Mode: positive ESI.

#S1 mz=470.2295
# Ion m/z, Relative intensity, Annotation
84.9253, 1, 
163.0388, 3, C9H7O3+
206.9160, 1, 
220.0969, 14, C12H14NO3+
234.1126, 2, C13H16NO3+
291.1697, 2, 
308.1970, 12, C16H26N3O3+ (loss of C9H6O3)
333.9953, 1, 
334.0337, 3, 
358.8517, 1, 
452.2168, 1, 
453.2052, 1, C25H29N2O6+ (loss of NH3)
470.2290, 100, precursor
Result: Ion formula C25H32N3O6+; adduct and structure open. Retention 2.0 min.

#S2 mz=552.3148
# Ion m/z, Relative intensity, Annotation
60.0600, 3, 
86.0970, 54, C5H12N+
110.0716, 19, C5H8N3+
143.1179, 6, C7H15N2O+
156.0770, 100, C6H10N3O2+
171.0763, 5, C7H11N2O3+
251.1512, 7, C12H19N4O2+
256.1657, 31, C12H22N3O3+
269.1606, 44, 
284.1607, 58, C13H22N3O4+
298.8434, 2, 
317.2996, 3, 
333.9978, 4, 
334.0337, 8, 
397.2429, 4, C14H33N6O7+ (loss of C11H9N)
439.2671, 4, 
506.3135, 3, 
552.3163, 48, precursor
Result: C25H42N7O7+; most likely C25H41N7O7 as [M+H]+. No structure assigned. Retention 4.0 min.

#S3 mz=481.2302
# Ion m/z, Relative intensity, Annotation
82.8821, 2, 
86.0971, 3, 
120.0811, 100, C8H10N+
173.1286, 45, C8H17N2O2+
201.1234, 37, C9H17N2O3+
281.1134, 69, C13H17N2O5+
303.1705, 4, 
334.0014, 7, 
334.0522, 3, 
348.1934, 4, C18H26N3O4+ (loss of C4H7NO4)
Result: C22H33N4O8+; most likely C22H32N4O8 as [M+H]+. No structure assigned. Retention 4.2 min.
Candidates for C22H32N4O8 [M+H]+, with the chance of each: CC(C)CC(NC(=O)C(N)CO)C(=O)NC(Cc1ccccc1)C(=O)NC(CC(=O)O)C(=O)O (in silico) 15% | CCC(C)C(NC(=O)C(N)CO)C(=O)NC(Cc1ccccc1)C(=O)NC(CC(=O)O)C(=O)O (in silico) 6% | not listed 79%

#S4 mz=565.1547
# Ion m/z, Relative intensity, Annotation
295.0586, 3, 
313.0705, 32, C17H13O6+
337.0706, 4, 
367.0799, 7, 
379.0815, 4, 
397.0925, 13, C21H17O8+ (loss of C5H12O6)
415.1023, 37, C21H19O9+ (loss of C5H10O5)
433.1131, 100, C21H21O10+ (loss of C5H8O4)
445.1131, 5, C22H21O10+ (loss of C4H8O4)
565.1543, 77, precursor
Result: C26H29O14+; most likely C26H28O14 as [M+H]+. No structure assigned. Retention 4.3 min.
Candidates for C26H28O14 [M+H]+, with the chance of each: O=c1cc(-c2ccc(O)cc2)oc2c(C3OC(CO)C(O)C(O)C3OC3OCC(O)C(O)C3O)c(O)cc(O)c12 34% | Isovitexin 2''-O-arabinoside, O=c1cc(-c2ccc(O)cc2)oc2cc(O)c(C3OC(CO)C(O)C(O)C3OC3OCC(O)C(O)C3O)c(O)c12 13% | not listed 53%

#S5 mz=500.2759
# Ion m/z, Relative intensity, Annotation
72.0815, 2, C4H10N+
85.0289, 1, 
137.0603, 1, 
145.0288, 2, C9H5O2+
177.0549, 21, C10H9O3+
236.1282, 42, C13H18NO3+
248.1285, 5, C14H18NO3+
253.1544, 2, C13H21N2O3+
307.2013, 5, C17H27N2O3+ (loss of C10H11NO3)
324.2284, 14, C17H30N3O3+ (loss of C10H8O3)
350.2084, 2, 
482.2665, 1, 
483.2504, 2, C27H35N2O6+ (loss of NH3)
500.2756, 100, precursor
Result: C27H38N3O6+; most likely C27H37N3O6 as [M+H]+. No structure assigned. Retention 4.3 min.
Candidates for C27H37N3O6 [M+H]+, with the chance of each: COc1cc(C=CC(=O)NCCCCNCCCNC(=O)CCc2ccc(O)c(OC)c2)ccc1O (in silico) 9% | COc1cc(C=CC(=O)N(CCCCN)CCCNC(=O)CCc2ccc(O)c(OC)c2)ccc1O (in silico) 5% | not listed 86%

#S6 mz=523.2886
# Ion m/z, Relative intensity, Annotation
203.0530, 13, C6H12NaO6+
285.1840, 1, 
343.2247, 65, C20H32NaO3+ (loss of C6H12O6)
345.2417, 5, C20H34NaO3+ (loss of C6H10O6)
523.2886, 100, precursor
Result: C26H44NaO9+; most likely C26H44O9 as [M+Na]+. No structure assigned. Retention 4.3 min.

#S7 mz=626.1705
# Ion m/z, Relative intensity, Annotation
71.0500, 6, C4H7O+
85.0289, 13, C4H5O2+
129.0550, 9, C6H9O3+
273.0396, 17, C14H9O6+
301.0346, 100, C15H9O7+
328.1229, 2, 
597.3250, 3, 
Result: C27H32NO16+; most likely C27H28O16 as [M+NH4]+. No structure assigned. Retention 4.4 min.

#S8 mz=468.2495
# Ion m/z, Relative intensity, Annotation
72.0816, 2, C4H10N+
129.1389, 2, C7H17N2+
147.0442, 9, C9H7O2+
177.0548, 25, C10H9O3+
204.1021, 30, C12H14NO2+
218.1175, 4, C13H16NO2+
221.1281, 1, C12H17N2O2+
234.1127, 26, C13H16NO3+
248.1279, 5, C14H18NO3+
274.1917, 2, C16H24N3O+ (loss of C10H10O4)
275.1754, 3, C16H23N2O2+ (loss of C10H11NO3)
292.2020, 23, C16H26N3O2+ (loss of C10H8O3)
304.2015, 2, C17H26N3O2+ (loss of C9H8O3)
305.1861, 2, C17H25N2O3+ (loss of C9H9NO2)
322.2129, 18, C17H28N3O3+ (loss of C9H6O2)
450.2393, 3, C26H32N3O4+ (loss of H2O)
451.2231, 27, C26H31N2O5+ (loss of NH3)
468.2499, 100, precursor
Result: Ion formula C26H34N3O5+; adduct and structure open. Retention 4.4 min.

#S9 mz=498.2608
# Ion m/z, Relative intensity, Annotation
70.0656, 1, 
72.0815, 2, 
129.1394, 1, 
145.0286, 3, C9H5O2+
172.1447, 2, 
177.0548, 51, C10H9O3+
234.1127, 56, C13H16NO3+
248.1290, 9, C14H18NO3+
251.1378, 2, 
254.1497, 1, 
304.2021, 4, C17H26N3O2+ (loss of C10H10O4)
305.1869, 7, C17H25N2O3+ (loss of C10H11NO3)
322.2129, 48, C17H28N3O3+ (loss of C10H8O3)
336.1219, 2, 
347.1969, 1, 
480.2503, 3, C27H34N3O5+ (loss of H2O)
481.2336, 26, C27H33N2O6+ (loss of NH3)
498.2606, 100, precursor
Result: Ion formula C27H36N3O6+; adduct and structure open. Retention 4.4 min.

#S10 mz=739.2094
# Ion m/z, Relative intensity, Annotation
71.0499, 10, C4H7O+
85.0290, 18, C4H5O2+
129.0549, 7, C6H9O3+
287.0552, 100, C15H11O6+
333.9681, 3, 
431.0978, 70, C21H19O10+
Result: C33H39O19+; most likely C33H38O19 as [M+H]+. No structure assigned. Retention 4.5 min.

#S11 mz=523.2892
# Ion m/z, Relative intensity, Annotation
64.0440, 1, 
112.8685, 1, 
115.9017, 1, 
203.0531, 11, C6H12NaO6+
343.2244, 40, C20H32NaO3+ (loss of C6H12O6)
345.2407, 2, C20H34NaO3+ (loss of C6H10O6)
409.1523, 3, 
455.2598, 1, 
477.1433, 2, 
523.2887, 100, precursor
Result: C26H44NaO9+; most likely C26H44O9 as [M+Na]+. No structure assigned. Retention 4.7 min.

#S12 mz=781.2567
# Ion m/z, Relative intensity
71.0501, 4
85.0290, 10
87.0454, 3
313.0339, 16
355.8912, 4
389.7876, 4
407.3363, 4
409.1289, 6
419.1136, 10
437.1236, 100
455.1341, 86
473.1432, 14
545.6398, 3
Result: Not annotated. Retention 4.8 min.

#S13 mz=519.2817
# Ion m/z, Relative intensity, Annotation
85.0291, 4, C4H5O2+
95.0859, 2, 
109.1015, 18, C8H13+
119.0857, 16, C9H11+
123.0807, 2, 
129.0550, 2, 
133.1014, 4, 
135.1170, 38, C10H15+
137.0602, 3, 
167.0558, 3, 
175.1485, 25, C13H19+
193.1590, 54, C13H21O+
211.1694, 100, C13H23O2+
299.0613, 6, C9H15O11+
307.0974, 3, 
309.1140, 3, 
321.1127, 4, 
339.1224, 4, 
Result: C25H43O11+; most likely C25H42O11 as [M+H]+. No structure assigned. Retention 4.8 min.

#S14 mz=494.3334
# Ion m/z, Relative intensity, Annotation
53.0624, 2, 
60.0452, 23, C2H6NO+
85.0288, 5, C4H5O2+
86.0968, 2, 
178.9468, 3, 
224.1124, 3, 
278.2479, 5, 
296.2600, 12, C18H34NO2+ (loss of C6H14O7)
314.2689, 25, C18H36NO3+ (loss of C6H12O6)
332.2395, 6, 
332.2795, 100, C18H38NO4+ (loss of C6H10O5)
333.9797, 7, 
334.0161, 5, 
334.0716, 3, 
405.1114, 3, 
453.1752, 3, 
476.3257, 3, 
494.3332, 52, precursor
Result: C24H48NO9+; most likely C24H47NO9 as [M+H]+. No structure assigned. Retention 4.8 min.

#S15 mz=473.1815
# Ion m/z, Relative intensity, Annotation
85.0290, 24, C4H5O2+
86.0970, 7, 
97.0287, 5, C5H5O2+
109.0654, 4, C7H9O+
127.0390, 8, C6H7O3+
137.0598, 100, C8H9O2+
145.0652, 9, C10H9O+
157.0650, 14, C11H9O+
161.0595, 20, C10H9O2+
163.0756, 5, C10H11O2+
169.0650, 22, C12H9O+
233.0967, 9, C17H13O+
261.0903, 26, 
271.0681, 4, 
281.1175, 16, C18H17O3+ (loss of C7H12O6)
293.1175, 25, C19H17O3+ (loss of C6H12O6)
333.9661, 8, 
334.0004, 6, 
Result: Ion formula C25H29O9+; adduct and structure open. Retention 4.8 min.

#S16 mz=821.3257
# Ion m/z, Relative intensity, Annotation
81.9593, 3, 
104.0874, 3, 
138.0919, 4, 
166.0864, 9, C9H12NO2+
204.0662, 24, C11H10NO3+
243.1143, 7, C14H15N2O2+
285.1238, 89, C16H17N2O3+
301.1190, 12, C16H17N2O4+
303.1341, 100, C16H19N2O4+
306.6818, 3, 
325.1178, 9, C18H17N2O4+
357.1440, 9, C19H21N2O5+
474.1630, 4, C20H28NO12+
576.7463, 3, 
583.2509, 4, 
627.2427, 12, 
641.2631, 9, C35H37N4O8+ (loss of C6H12O6)
Result: C41H49N4O14+; most likely C41H48N4O14 as [M+H]+. No structure assigned. Class: Tetrapyrroles and derivatives. Retention 5.1 min.
Candidates, with the chance of each: COC(=O)C1C(=O)c2c([nH]c(Cc3[nH]c(C=O)c(C)c3CCOC3OC(CO)C(O)C(O)C3O)c2C)C1c1[nH]c(C=C2NC(=O)C(C3CO3)=C2C)c(C)c1CCC(=O)O as [M+H]+ (in silico) 10% | Ep-PxB-2, COC(=O)C1C(=O)c2c([nH]c(Cc3[nH]c(C=O)c(C)c3CCOC3OC(CO)C(O)C(O)C3O)c2C)C1c1[nH]c(C=C2NC(=O)C(C(O)CO)=C2C)c(C)c1CCC(=O)O as [M+H-H2O]+ 4% | COC(=O)C1C(=O)c2c([nH]c(Cc3[nH]c(C=O)c(C)c3CCOC3OC(CO)C=C(O)C3O)c2C)C1c1[nH]c(C=C2NC(=O)C(C(O)CO)=C2C)c(C)c1CCC(=O)O as [M+H]+ (in silico) 3% | not listed 83%

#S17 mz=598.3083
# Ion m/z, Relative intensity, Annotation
69.0343, 11, C4H5O+
81.0706, 62, C6H9+
85.0290, 19, C4H5O2+
87.0446, 17, C4H7O2+
95.0861, 10, C7H11+
97.0289, 34, C5H5O2+
115.0394, 76, C5H7O3+
133.0497, 100, C5H9O4+
137.1324, 37, C10H17+
145.0499, 9, C6H9O4+
150.0768, 8, C5H12NO4+
157.0495, 9, C7H9O4+
211.0610, 13, C10H11O5+
229.0708, 41, C10H13O6+
247.0816, 18, C10H15O7+
259.0813, 16, C11H15O7+
265.0922, 38, C10H17O8+
295.1024, 17, C11H19O9+
Result: C26H48NO14+; most likely C26H44O14 as [M+NH4]+. No structure assigned. Retention 5.2 min.

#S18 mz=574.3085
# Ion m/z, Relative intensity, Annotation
69.0343, 9, C4H5O+
73.0292, 9, C3H5O2+
85.0290, 27, C4H5O2+
87.0448, 17, C4H7O2+
97.0291, 54, C5H5O2+
115.0394, 80, C5H7O3+
127.0395, 12, C6H7O3+
133.0497, 100, C5H9O4+
145.0495, 26, C6H9O4+
150.0762, 9, C5H12NO4+
157.0497, 8, C7H9O4+
163.0603, 9, C6H11O5+
211.0616, 9, C10H11O5+
229.0712, 29, C10H13O6+
247.0814, 12, C10H15O7+
259.0814, 6, C11H15O7+
265.0914, 22, C10H17O8+
295.1034, 8, C11H19O9+
Result: C24H48NO14+; most likely C24H44O14 as [M+NH4]+. No structure assigned. Class: Fatty Acyls. Retention 5.2 min.

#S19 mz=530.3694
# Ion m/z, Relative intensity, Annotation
81.0705, 24, C6H9+
95.0861, 30, C7H11+
105.0703, 26, C8H9+
107.0861, 22, C8H11+
109.1016, 29, C8H13+
119.0858, 55, C9H11+
121.1016, 28, C9H13+
123.1171, 38, C9H15+
133.1012, 29, C10H13+
135.1170, 47, C10H15+
147.1170, 30, C11H15+
161.1325, 27, C12H17+
191.1799, 24, C14H23+
203.1796, 55, C15H23+
229.1950, 25, C17H25+
259.2422, 30, 
269.2265, 85, C20H29+
287.2372, 100, C20H31O+
Result: Level 3: related to the [M+NH4]+ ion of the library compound, C=C1C(OC2OC(CO)C(O)C(O)C2O)CC2C(C)(C)C(O)CCC2(C)C1CCC(C)=CCO, with +C2H4 (+28.0313 Da). That gives C28H48O8 ([M+NH4]+). The scaffold is a hypothesis. Retention 5.4 min.

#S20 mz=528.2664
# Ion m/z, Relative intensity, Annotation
85.0289, 8, C4H5O2+
85.0654, 46, C5H9O+
97.0290, 8, C5H5O2+
109.0286, 4, C6H5O2+
127.0392, 33, C6H7O3+
145.0498, 10, C6H9O4+
169.0863, 9, C9H13O3+
180.0866, 5, C6H14NO5+
211.0970, 19, C11H15O4+
229.1072, 72, C11H17O5+
247.1183, 5, C11H19O6+
313.1646, 63, 
331.1751, 100, C16H27O7+ (loss of C6H15NO6)
381.2249, 3, 
382.2291, 5, 
383.2033, 4, 
384.2060, 11, 
Result: C22H42NO13+; most likely C22H38O13 as [M+NH4]+. No structure assigned. Retention 5.5 min.

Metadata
Sample origin: Nicotiana tabacum
Mass spectrometer: Orbitrap Fusion
Study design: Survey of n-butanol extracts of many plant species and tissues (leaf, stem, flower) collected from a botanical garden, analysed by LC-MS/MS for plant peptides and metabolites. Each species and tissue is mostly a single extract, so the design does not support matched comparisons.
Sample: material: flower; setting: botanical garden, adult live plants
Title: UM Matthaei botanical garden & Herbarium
